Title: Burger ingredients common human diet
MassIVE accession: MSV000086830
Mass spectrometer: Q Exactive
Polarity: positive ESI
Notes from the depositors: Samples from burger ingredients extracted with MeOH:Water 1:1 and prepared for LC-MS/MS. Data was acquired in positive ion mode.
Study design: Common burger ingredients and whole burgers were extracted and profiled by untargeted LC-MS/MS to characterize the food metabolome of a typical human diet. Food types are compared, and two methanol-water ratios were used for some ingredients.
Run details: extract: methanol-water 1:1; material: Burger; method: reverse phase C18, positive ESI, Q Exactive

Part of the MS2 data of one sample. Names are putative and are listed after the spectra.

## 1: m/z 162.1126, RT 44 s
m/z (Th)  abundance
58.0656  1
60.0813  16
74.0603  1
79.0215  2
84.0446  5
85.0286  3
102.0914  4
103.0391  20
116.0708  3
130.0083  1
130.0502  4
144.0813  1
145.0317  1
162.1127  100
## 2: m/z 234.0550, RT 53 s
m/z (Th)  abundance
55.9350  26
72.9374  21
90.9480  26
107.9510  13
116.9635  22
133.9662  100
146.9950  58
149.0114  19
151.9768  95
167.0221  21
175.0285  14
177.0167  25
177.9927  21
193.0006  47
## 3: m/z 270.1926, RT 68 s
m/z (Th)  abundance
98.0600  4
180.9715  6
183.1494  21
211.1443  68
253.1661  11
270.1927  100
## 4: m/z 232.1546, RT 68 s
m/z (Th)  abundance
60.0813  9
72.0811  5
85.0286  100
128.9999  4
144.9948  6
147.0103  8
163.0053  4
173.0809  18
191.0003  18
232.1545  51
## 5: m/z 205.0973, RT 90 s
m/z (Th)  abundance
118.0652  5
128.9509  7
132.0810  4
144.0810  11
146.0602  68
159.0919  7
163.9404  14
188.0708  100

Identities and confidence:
1 (162.1126): The ion is C7H16NO3+. Likely class: Organonitrogen compounds.
Assigned peaks: 58.0656 C3H8N+; 60.0813 C3H10N+; 74.0603 C3H8NO+; 84.0446 C4H6NO+; 85.0286 C4H5O2+; 102.0914 C5H12NO+; 103.0391 C4H7O3+; 116.0708 C5H10NO2+; 162.1127 C7H16NO3+ precursor
2 (234.0550): Unassigned.
3 (270.1926): Likely formula C12H23N5O2 ([M+H]+, ion C12H24N5O2+). Likely class: Carboxylic acids and derivatives. (p = 0.95).
Ranked candidates for C12H23N5O2 [M+H]+: cyclo(L-Leu-Arg), CC(C)CC1NC(=O)C(CCCNC(=N)N)NC1=O 44%; CCC(C)C1NC(=O)C(CCCNC(=N)N)NC1=O (in silico) 7%; other 49%
Assigned peaks: 98.0600 C5H8NO+; 183.1494 C10H19N2O+; 211.1443 C11H19N2O2+; 253.1661 C12H21N4O2+; 270.1927 C12H24N5O2+ precursor
4 (232.1546): Level 3: CAR 4:0 | C11H21NO4 | [M+H]+.
Assigned peaks: 60.0813 C3H10N+; 72.0811 C4H10N+; 85.0286 C4H5O2+; 173.0809 C8H13O4+; 232.1545 C11H22NO4+ precursor
5 (205.0973): [M+H]+ of Tryptophan (C11H12N2O2); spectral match. NC(Cc1c[nH]c2ccccc12)C(=O)O The spectrum does not separate it from O=C(O)CNCc1c[nH]c2ccccc12. Compound class: Organoheterocyclic compounds > Indoles and derivatives.
Assigned peaks: 118.0652 C8H8N+; 132.0810 C9H10N+; 144.0810 C10H10N+; 146.0602 C9H8NO+; 159.0919 C10H11N2+; 188.0708 C11H10NO2+
